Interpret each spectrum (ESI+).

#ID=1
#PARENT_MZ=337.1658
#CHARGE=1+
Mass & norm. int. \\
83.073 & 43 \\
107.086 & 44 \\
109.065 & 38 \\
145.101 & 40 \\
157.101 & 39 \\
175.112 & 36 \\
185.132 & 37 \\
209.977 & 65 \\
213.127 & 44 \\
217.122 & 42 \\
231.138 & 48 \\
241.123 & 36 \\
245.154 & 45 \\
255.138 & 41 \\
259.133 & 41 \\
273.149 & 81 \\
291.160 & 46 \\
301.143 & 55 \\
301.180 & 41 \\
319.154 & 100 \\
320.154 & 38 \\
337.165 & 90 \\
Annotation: Ion C18H25O6+, likely [M+H]+ of C18H24O6; structure open. RT = 249 s.
Fragment ions: 107.086 C8H11+; 109.065 C7H9O+; 145.101 C11H13+; 157.101 C12H13+; 175.112 C12H15O+; 185.132 C14H17+; 213.127 C15H17O+; 217.122 C14H17O2+; 231.138 C15H19O2+; 241.123 C16H17O2+ loss of C2H8O4; 245.154 C16H21O2+ loss of C2H4O4; 255.138 C17H19O2+ loss of CH6O4; 259.133 C16H19O3+ loss of C2H6O3; 273.149 C17H21O3+ loss of CH2O2 + H2O; 291.160 C17H23O4+ loss of CH2O2; 301.143 C18H21O4+ loss of 2 H2O; 319.154 C18H23O5+ loss of H2O; 337.165 precursor

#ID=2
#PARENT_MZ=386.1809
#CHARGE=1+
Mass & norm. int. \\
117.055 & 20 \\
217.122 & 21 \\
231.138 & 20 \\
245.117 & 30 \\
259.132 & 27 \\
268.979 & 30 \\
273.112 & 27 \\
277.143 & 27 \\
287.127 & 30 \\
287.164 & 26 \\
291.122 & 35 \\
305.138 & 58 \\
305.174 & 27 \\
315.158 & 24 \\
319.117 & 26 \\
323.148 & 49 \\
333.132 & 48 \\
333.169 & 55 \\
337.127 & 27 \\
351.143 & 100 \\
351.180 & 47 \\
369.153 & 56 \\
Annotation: Ion C18H28NO8+, likely [M+NH4]+ of C18H24O8; structure open. RT = 250 s.
Fragment ions: 117.055 C5H9O3+; 217.122 C14H17O2+; 231.138 C15H19O2+; 245.117 C15H17O3+; 259.132 C16H19O3+; 273.112 C16H17O4+; 277.143 C16H21O4+; 287.127 C17H19O4+ loss of CH9NO4; 291.122 C16H19O5+ loss of C2H9NO3; 305.138 C17H21O5+ loss of CH7NO3; 319.117 C17H19O6+ loss of CH9NO2; 323.148 C17H23O6+ loss of CH5NO2; 333.132 C18H21O6+ loss of 2 H2O + NH3; 337.127 C17H21O7+ loss of CH7NO; 351.143 C18H23O7+ loss of H2O + NH3; 369.153 C18H25O8+ loss of NH3

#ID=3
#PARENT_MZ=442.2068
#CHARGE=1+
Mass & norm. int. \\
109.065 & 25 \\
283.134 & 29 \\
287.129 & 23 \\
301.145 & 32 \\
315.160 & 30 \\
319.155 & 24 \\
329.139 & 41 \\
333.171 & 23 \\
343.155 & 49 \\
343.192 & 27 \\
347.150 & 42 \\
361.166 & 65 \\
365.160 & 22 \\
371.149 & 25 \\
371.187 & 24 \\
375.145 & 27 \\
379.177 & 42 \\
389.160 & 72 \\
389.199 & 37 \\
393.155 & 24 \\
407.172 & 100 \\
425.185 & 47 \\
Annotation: Ion C21H32NO9+, likely [M+NH4]+ of C21H28O9; structure open. RT = 250 s.
Fragment ions: 109.065 C7H9O+; 283.134 C18H19O3+; 301.145 C18H21O4+; 315.160 C19H23O4+; 319.155 C18H23O5+; 329.139 C19H21O5+; 333.171 C19H25O5+; 343.155 C20H23O5+ loss of CH9NO4; 347.150 C19H23O6+ loss of C2H9NO3; 361.166 C20H25O6+ loss of CH7NO3; 365.160 C19H25O7+ loss of C2H7NO2; 371.149 C21H23O6+ loss of H9NO3; 375.145 C20H23O7+ loss of CH9NO2; 379.177 C20H27O7+ loss of CH5NO2; 389.160 C21H25O7+ loss of 2 H2O + NH3; 393.155 C20H25O8+ loss of CH7NO; 407.172 C21H27O8+ loss of H2O + NH3

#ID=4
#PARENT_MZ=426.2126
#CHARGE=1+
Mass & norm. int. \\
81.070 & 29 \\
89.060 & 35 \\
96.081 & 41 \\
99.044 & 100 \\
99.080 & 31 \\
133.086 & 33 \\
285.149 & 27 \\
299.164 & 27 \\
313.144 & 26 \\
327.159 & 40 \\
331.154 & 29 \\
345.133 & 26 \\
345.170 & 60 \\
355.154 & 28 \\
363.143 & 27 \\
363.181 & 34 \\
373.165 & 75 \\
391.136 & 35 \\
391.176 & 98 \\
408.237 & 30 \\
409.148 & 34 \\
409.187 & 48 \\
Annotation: Composition C21H32NO8+; not identified further. RT = 251 s.
Fragment ions: 81.070 C6H9+; 89.060 C4H9O2+; 99.044 C5H7O2+; 99.080 C6H11O+; 133.086 C6H13O3+; 285.149 C18H21O3+; 299.164 C19H23O3+; 313.144 C19H21O4+; 327.159 C20H23O4+ loss of CH9NO4; 331.154 C19H23O5+ loss of C2H9NO3; 345.133 C19H21O6+ loss of C2H11NO2; 345.170 C20H25O5+ loss of CH7NO3; 355.154 C21H23O5+ loss of H9NO3; 363.143 C19H23O7+ loss of C2H9NO; 363.181 C20H27O6+ loss of CH5NO2; 373.165 C21H25O6+ loss of 2 H2O + NH3; 391.176 C21H27O7+ loss of H2O + NH3; 409.187 C21H29O8+ loss of NH3

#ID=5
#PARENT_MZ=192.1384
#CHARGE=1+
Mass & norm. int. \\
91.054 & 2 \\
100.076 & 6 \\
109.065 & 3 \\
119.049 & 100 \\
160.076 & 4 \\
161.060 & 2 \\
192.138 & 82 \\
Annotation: Composition C12H18NO+; not identified further. RT = 252 s.
Fragment ions: 100.076 C5H10NO+ loss of C7H8; 119.049 C8H7O+ loss of C4H11N; 192.138 precursor

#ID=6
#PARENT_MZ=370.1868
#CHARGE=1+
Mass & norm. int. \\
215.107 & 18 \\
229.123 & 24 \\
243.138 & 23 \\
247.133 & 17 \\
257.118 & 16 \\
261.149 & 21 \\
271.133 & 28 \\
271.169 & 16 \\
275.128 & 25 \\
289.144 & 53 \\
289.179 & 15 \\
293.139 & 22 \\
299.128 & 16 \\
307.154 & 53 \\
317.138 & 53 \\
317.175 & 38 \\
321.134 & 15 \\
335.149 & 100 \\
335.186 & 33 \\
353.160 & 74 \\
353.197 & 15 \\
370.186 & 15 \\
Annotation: Ion C18H28NO7+, likely [M+NH4]+ of C18H24O7; structure open. RT = 252 s.
Fragment ions: 229.123 C15H17O2+; 243.138 C16H19O2+; 247.133 C15H19O3+; 257.118 C16H17O3+; 261.149 C16H21O3+; 271.133 C17H19O3+ loss of CH9NO4; 275.128 C16H19O4+ loss of C2H9NO3; 289.144 C17H21O4+ loss of CH7NO3; 293.139 C16H21O5+ loss of C2H7NO2; 299.128 C18H19O4+ loss of H9NO3; 307.154 C17H23O5+ loss of CH5NO2; 317.138 C18H21O5+ loss of 2 H2O + NH3; 321.134 C17H21O6+ loss of CH7NO; 335.149 C18H23O6+ loss of H2O + NH3; 353.160 C18H25O7+ loss of NH3; 370.186 precursor

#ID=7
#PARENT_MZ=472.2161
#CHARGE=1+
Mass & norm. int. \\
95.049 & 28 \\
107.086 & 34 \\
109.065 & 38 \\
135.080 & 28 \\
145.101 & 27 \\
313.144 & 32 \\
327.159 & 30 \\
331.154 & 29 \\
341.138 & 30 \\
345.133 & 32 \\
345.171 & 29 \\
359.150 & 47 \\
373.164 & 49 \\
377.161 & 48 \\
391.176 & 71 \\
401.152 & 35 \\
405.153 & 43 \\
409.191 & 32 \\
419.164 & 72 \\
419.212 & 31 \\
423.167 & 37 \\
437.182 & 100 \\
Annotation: Composition C22H34NO10+; not identified further. RT = 252 s.
Fragment ions: 95.049 C6H7O+; 107.086 C8H11+; 109.065 C7H9O+; 135.080 C9H11O+; 145.101 C11H13+; 313.144 C19H21O4+; 327.159 C20H23O4+; 331.154 C19H23O5+; 341.138 C20H21O5+; 345.133 C19H21O6+; 345.171 C20H25O5+; 359.150 C20H23O6+; 373.164 C21H25O6+ loss of CH9NO4; 377.161 C20H25O7+ loss of C2H9NO3; 391.176 C21H27O7+ loss of CH7NO3; 405.153 C21H25O8+ loss of CH9NO2; 423.167 C21H27O9+ loss of CH7NO; 437.182 C22H29O9+ loss of H2O + NH3

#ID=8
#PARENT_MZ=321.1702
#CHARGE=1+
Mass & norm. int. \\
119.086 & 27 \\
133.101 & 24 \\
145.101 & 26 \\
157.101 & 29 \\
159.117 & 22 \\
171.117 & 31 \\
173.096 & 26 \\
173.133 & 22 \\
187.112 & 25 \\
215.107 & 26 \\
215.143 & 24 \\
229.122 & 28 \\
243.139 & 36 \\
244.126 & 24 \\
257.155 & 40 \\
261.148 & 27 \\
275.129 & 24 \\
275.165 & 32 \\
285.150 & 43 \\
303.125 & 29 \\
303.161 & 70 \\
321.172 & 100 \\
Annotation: No confident match or formula. RT = 253 s

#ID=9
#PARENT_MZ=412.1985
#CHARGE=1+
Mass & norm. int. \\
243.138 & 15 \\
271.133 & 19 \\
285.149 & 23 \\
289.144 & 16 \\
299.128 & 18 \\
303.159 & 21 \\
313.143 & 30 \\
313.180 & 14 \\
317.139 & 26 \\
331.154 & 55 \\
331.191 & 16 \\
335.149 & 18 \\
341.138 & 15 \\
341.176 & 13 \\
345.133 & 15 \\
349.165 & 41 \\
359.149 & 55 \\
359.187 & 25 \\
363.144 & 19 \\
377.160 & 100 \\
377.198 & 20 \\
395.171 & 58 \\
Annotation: Ion C20H30NO8+, likely [M+NH4]+ of C20H26O8; structure open. RT = 253 s.
Fragment ions: 243.138 C16H19O2+; 271.133 C17H19O3+; 285.149 C18H21O3+; 289.144 C17H21O4+; 299.128 C18H19O4+; 303.159 C18H23O4+; 313.143 C19H21O4+ loss of CH9NO4; 317.139 C18H21O5+ loss of C2H9NO3; 331.154 C19H23O5+ loss of CH7NO3; 335.149 C18H23O6+ loss of C2H7NO2; 341.138 C20H21O5+ loss of H9NO3; 345.133 C19H21O6+ loss of CH9NO2; 349.165 C19H25O6+ loss of CH5NO2; 359.149 C20H23O6+ loss of 2 H2O + NH3; 363.144 C19H23O7+ loss of CH7NO; 377.160 C20H25O7+ loss of H2O + NH3; 395.171 C20H27O8+ loss of NH3

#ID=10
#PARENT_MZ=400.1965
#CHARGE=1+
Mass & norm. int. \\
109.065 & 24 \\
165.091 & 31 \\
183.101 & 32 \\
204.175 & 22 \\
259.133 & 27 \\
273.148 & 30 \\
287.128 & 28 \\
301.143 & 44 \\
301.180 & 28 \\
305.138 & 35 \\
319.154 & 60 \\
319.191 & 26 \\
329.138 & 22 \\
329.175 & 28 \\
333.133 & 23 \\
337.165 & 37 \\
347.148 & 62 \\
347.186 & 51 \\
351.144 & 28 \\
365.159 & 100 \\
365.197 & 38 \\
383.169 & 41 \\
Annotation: Composition C19H30NO8+; not identified further. RT = 254 s.
Fragment ions: 109.065 C7H9O+; 165.091 C10H13O2+; 183.101 C10H15O3+; 204.175 C14H22N+; 259.133 C16H19O3+; 273.148 C17H21O3+; 287.128 C17H19O4+; 301.143 C18H21O4+ loss of CH9NO4; 305.138 C17H21O5+ loss of C2H9NO3; 319.154 C18H23O5+ loss of CH7NO3; 329.138 C19H21O5+ loss of H9NO3; 333.133 C18H21O6+ loss of CH9NO2; 337.165 C18H25O6+ loss of CH5NO2; 347.148 C19H23O6+ loss of 2 H2O + NH3; 351.144 C18H23O7+ loss of CH7NO; 365.159 C19H25O7+ loss of H2O + NH3; 383.169 C19H27O8+ loss of NH3

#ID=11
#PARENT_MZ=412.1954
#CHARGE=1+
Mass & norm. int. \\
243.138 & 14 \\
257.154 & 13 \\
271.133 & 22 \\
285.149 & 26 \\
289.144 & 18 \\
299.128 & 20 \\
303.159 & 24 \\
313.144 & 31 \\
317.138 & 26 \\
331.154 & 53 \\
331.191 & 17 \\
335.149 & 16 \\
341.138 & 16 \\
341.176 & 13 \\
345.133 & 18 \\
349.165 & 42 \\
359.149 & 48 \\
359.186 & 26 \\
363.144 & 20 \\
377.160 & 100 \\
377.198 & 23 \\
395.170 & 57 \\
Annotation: Ion C20H30NO8+, likely [M+NH4]+ of C20H26O8; structure open. RT = 255 s.
Fragment ions: 243.138 C16H19O2+; 257.154 C17H21O2+; 271.133 C17H19O3+; 285.149 C18H21O3+; 289.144 C17H21O4+; 299.128 C18H19O4+; 303.159 C18H23O4+; 313.144 C19H21O4+ loss of CH9NO4; 317.138 C18H21O5+ loss of C2H9NO3; 331.154 C19H23O5+ loss of CH7NO3; 335.149 C18H23O6+ loss of C2H7NO2; 341.138 C20H21O5+ loss of H9NO3; 345.133 C19H21O6+ loss of CH9NO2; 349.165 C19H25O6+ loss of CH5NO2; 359.149 C20H23O6+ loss of 2 H2O + NH3; 363.144 C19H23O7+ loss of CH7NO; 377.160 C20H25O7+ loss of H2O + NH3; 395.170 C20H27O8+ loss of NH3

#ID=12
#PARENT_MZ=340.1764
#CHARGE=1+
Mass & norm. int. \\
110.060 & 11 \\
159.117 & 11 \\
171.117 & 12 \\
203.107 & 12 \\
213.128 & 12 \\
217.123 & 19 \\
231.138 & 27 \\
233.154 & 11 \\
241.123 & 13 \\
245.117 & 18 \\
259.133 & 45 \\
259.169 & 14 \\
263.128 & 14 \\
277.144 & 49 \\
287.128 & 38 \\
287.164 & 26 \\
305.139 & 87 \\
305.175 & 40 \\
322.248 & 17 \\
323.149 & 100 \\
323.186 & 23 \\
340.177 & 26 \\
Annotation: Ion C17H26NO6+, likely [M+NH4]+ of C17H22O6; structure open. RT = 255 s.
Fragment ions: 159.117 C12H15+; 171.117 C13H15+; 203.107 C13H15O2+; 213.128 C15H17O+; 217.123 C14H17O2+; 231.138 C15H19O2+; 233.154 C15H21O2+; 241.123 C16H17O2+ loss of CH9NO4; 245.117 C15H17O3+ loss of C2H9NO3; 259.133 C16H19O3+ loss of CH7NO3; 263.128 C15H19O4+ loss of C2H7NO2; 277.144 C16H21O4+ loss of CH5NO2; 287.128 C17H19O4+ loss of 2 H2O + NH3; 305.139 C17H21O5+ loss of H2O + NH3; 323.149 C17H23O6+ loss of NH3; 340.177 precursor

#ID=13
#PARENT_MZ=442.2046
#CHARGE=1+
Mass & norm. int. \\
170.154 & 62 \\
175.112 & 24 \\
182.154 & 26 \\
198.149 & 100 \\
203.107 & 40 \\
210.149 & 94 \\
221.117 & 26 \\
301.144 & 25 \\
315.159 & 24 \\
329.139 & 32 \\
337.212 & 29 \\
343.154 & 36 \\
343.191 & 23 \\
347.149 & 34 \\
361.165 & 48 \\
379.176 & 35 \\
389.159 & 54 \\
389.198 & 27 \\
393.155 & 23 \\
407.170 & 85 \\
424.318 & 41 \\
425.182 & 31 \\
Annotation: Composition C21H32NO9+; not identified further. RT = 256 s.
Fragment ions: 170.154 C10H20NO+; 175.112 C12H15O+; 182.154 C11H20NO+; 198.149 C11H20NO2+; 203.107 C13H15O2+; 210.149 C12H20NO2+; 221.117 C13H17O3+; 301.144 C18H21O4+; 315.159 C19H23O4+; 329.139 C19H21O5+; 343.154 C20H23O5+ loss of CH9NO4; 347.149 C19H23O6+ loss of C2H9NO3; 361.165 C20H25O6+ loss of CH7NO3; 379.176 C20H27O7+ loss of CH5NO2; 389.159 C21H25O7+ loss of 2 H2O + NH3; 393.155 C20H25O8+ loss of CH7NO; 407.170 C21H27O8+ loss of H2O + NH3; 425.182 C21H29O9+ loss of NH3

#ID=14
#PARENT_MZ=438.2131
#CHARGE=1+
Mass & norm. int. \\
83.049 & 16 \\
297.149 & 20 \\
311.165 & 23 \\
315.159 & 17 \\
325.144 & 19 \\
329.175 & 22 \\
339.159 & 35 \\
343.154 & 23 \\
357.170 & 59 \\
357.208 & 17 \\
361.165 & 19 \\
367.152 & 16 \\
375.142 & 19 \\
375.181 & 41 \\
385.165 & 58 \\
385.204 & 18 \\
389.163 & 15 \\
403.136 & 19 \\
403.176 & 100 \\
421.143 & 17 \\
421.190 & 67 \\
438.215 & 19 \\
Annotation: Ion C22H32NO8+, likely [M+NH4]+ of C22H28O8; structure open. RT = 256 s.
Fragment ions: 83.049 C5H7O+; 297.149 C19H21O3+; 311.165 C20H23O3+; 315.159 C19H23O4+; 325.144 C20H21O4+; 329.175 C20H25O4+; 339.159 C21H23O4+ loss of CH9NO4; 343.154 C20H23O5+ loss of C2H9NO3; 357.170 C21H25O5+ loss of CH7NO3; 361.165 C20H25O6+ loss of C2H7NO2; 375.142 C20H23O7+ loss of C2H9NO; 375.181 C21H27O6+ loss of CH5NO2; 385.165 C22H25O6+ loss of 2 H2O + NH3; 403.176 C22H27O7+ loss of H2O + NH3; 438.215 precursor

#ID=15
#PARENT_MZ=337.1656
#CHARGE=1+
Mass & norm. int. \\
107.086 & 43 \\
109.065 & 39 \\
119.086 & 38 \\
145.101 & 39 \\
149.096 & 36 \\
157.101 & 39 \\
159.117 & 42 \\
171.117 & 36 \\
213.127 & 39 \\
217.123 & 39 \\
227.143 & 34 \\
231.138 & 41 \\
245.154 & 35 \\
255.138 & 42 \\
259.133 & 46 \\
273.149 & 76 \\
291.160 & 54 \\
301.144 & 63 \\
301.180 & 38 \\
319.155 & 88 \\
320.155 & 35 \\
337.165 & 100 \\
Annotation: Ion C18H25O6+, likely [M+H]+ of C18H24O6; structure open. RT = 257 s.
Fragment ions: 107.086 C8H11+; 109.065 C7H9O+; 119.086 C9H11+; 145.101 C11H13+; 149.096 C10H13O+; 157.101 C12H13+; 159.117 C12H15+; 171.117 C13H15+; 213.127 C15H17O+; 217.123 C14H17O2+; 227.143 C16H19O+; 231.138 C15H19O2+; 245.154 C16H21O2+ loss of C2H4O4; 255.138 C17H19O2+ loss of CH6O4; 259.133 C16H19O3+ loss of C2H6O3; 273.149 C17H21O3+ loss of CH2O2 + H2O; 291.160 C17H23O4+ loss of CH2O2; 301.144 C18H21O4+ loss of 2 H2O; 319.155 C18H23O5+ loss of H2O; 337.165 precursor

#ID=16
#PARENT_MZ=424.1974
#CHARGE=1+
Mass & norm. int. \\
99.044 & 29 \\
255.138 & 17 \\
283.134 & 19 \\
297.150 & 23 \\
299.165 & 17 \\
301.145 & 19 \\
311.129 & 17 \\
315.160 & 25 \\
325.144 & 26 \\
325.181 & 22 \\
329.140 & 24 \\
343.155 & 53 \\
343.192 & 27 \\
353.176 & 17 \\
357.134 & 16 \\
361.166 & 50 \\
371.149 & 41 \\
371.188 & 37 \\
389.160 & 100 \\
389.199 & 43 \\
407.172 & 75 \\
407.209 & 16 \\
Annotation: Ion C21H30NO8+, likely [M+NH4]+ of C21H26O8; structure open. RT = 257 s.
Fragment ions: 99.044 C5H7O2+; 255.138 C17H19O2+; 283.134 C18H19O3+; 297.150 C19H21O3+; 299.165 C19H23O3+; 301.145 C18H21O4+; 311.129 C19H19O4+; 315.160 C19H23O4+; 325.144 C20H21O4+ loss of CH9NO4; 329.140 C19H21O5+ loss of C2H9NO3; 343.155 C20H23O5+ loss of CH7NO3; 357.134 C20H21O6+ loss of CH9NO2; 361.166 C20H25O6+ loss of CH5NO2; 371.149 C21H23O6+ loss of 2 H2O + NH3; 389.160 C21H25O7+ loss of H2O + NH3; 407.172 C21H27O8+ loss of NH3

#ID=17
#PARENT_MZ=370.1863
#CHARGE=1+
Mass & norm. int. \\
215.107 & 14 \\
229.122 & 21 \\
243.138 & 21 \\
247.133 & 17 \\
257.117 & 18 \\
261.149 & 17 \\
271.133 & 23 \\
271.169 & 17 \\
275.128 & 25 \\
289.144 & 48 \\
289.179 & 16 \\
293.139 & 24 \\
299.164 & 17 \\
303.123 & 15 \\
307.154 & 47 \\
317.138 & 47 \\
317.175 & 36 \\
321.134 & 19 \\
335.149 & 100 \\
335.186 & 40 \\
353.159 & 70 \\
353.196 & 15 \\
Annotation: Ion C18H28NO7+, likely [M+NH4]+ of C18H24O7; structure open. RT = 258 s.
Fragment ions: 229.122 C15H17O2+; 243.138 C16H19O2+; 247.133 C15H19O3+; 257.117 C16H17O3+; 261.149 C16H21O3+; 271.133 C17H19O3+ loss of CH9NO4; 275.128 C16H19O4+ loss of C2H9NO3; 289.144 C17H21O4+ loss of CH7NO3; 293.139 C16H21O5+ loss of C2H7NO2; 303.123 C17H19O5+ loss of CH9NO2; 307.154 C17H23O5+ loss of CH5NO2; 317.138 C18H21O5+ loss of 2 H2O + NH3; 321.134 C17H21O6+ loss of CH7NO; 335.149 C18H23O6+ loss of H2O + NH3; 353.159 C18H25O7+ loss of NH3

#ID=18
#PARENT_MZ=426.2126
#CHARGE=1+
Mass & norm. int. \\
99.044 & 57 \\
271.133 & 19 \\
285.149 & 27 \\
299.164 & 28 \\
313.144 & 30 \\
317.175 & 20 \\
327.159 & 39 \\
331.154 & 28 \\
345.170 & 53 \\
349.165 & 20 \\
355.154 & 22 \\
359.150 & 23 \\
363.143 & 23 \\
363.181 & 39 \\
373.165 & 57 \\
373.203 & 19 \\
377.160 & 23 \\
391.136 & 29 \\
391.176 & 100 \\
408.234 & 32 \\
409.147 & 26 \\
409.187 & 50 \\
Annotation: Ion C21H32NO8+, likely [M+NH4]+ of C21H28O8; structure open. RT = 258 s.
Fragment ions: 99.044 C5H7O2+; 285.149 C18H21O3+; 299.164 C19H23O3+; 313.144 C19H21O4+; 317.175 C19H25O4+; 327.159 C20H23O4+ loss of CH9NO4; 331.154 C19H23O5+ loss of C2H9NO3; 345.170 C20H25O5+ loss of CH7NO3; 349.165 C19H25O6+ loss of C2H7NO2; 355.154 C21H23O5+ loss of H9NO3; 359.150 C20H23O6+ loss of CH9NO2; 363.143 C19H23O7+ loss of C2H9NO; 363.181 C20H27O6+ loss of CH5NO2; 373.165 C21H25O6+ loss of 2 H2O + NH3; 377.160 C20H25O7+ loss of CH7NO; 391.176 C21H27O7+ loss of H2O + NH3; 409.187 C21H29O8+ loss of NH3

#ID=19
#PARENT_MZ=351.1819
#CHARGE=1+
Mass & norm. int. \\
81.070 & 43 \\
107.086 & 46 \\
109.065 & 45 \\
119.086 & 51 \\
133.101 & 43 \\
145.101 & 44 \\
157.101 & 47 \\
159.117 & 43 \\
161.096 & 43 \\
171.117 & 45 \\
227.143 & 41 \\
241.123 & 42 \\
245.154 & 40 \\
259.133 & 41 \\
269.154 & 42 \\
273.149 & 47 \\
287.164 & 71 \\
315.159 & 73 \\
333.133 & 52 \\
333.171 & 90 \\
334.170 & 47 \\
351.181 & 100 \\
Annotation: Ion C19H27O6+, likely [M+H]+ of C19H26O6; structure open. RT = 258 s.
Fragment ions: 81.070 C6H9+; 107.086 C8H11+; 109.065 C7H9O+; 119.086 C9H11+; 133.101 C10H13+; 145.101 C11H13+; 157.101 C12H13+; 159.117 C12H15+; 161.096 C11H13O+; 171.117 C13H15+; 227.143 C16H19O+; 241.123 C16H17O2+; 245.154 C16H21O2+; 259.133 C16H19O3+ loss of C3H8O3; 269.154 C18H21O2+ loss of CH6O4; 273.149 C17H21O3+ loss of C2H6O3; 287.164 C18H23O3+ loss of CH2O2 + H2O; 315.159 C19H23O4+ loss of 2 H2O; 333.171 C19H25O5+ loss of H2O; 351.181 precursor

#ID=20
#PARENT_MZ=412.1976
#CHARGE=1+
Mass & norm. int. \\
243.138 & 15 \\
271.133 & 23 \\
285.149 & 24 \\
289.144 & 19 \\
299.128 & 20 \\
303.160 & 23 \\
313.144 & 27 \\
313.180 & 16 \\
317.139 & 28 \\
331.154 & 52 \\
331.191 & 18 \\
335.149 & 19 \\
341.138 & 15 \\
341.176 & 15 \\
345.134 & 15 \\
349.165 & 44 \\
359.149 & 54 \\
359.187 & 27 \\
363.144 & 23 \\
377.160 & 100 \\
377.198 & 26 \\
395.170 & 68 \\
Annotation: Ion C20H30NO8+, likely [M+NH4]+ of C20H26O8; structure open. RT = 259 s.
Fragment ions: 243.138 C16H19O2+; 271.133 C17H19O3+; 285.149 C18H21O3+; 289.144 C17H21O4+; 299.128 C18H19O4+; 303.160 C18H23O4+; 313.144 C19H21O4+ loss of CH9NO4; 317.139 C18H21O5+ loss of C2H9NO3; 331.154 C19H23O5+ loss of CH7NO3; 335.149 C18H23O6+ loss of C2H7NO2; 341.138 C20H21O5+ loss of H9NO3; 345.134 C19H21O6+ loss of CH9NO2; 349.165 C19H25O6+ loss of CH5NO2; 359.149 C20H23O6+ loss of 2 H2O + NH3; 363.144 C19H23O7+ loss of CH7NO; 377.160 C20H25O7+ loss of H2O + NH3; 395.170 C20H27O8+ loss of NH3

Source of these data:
Source given for the study: environmental samples
Instrument: Q Exactive
Study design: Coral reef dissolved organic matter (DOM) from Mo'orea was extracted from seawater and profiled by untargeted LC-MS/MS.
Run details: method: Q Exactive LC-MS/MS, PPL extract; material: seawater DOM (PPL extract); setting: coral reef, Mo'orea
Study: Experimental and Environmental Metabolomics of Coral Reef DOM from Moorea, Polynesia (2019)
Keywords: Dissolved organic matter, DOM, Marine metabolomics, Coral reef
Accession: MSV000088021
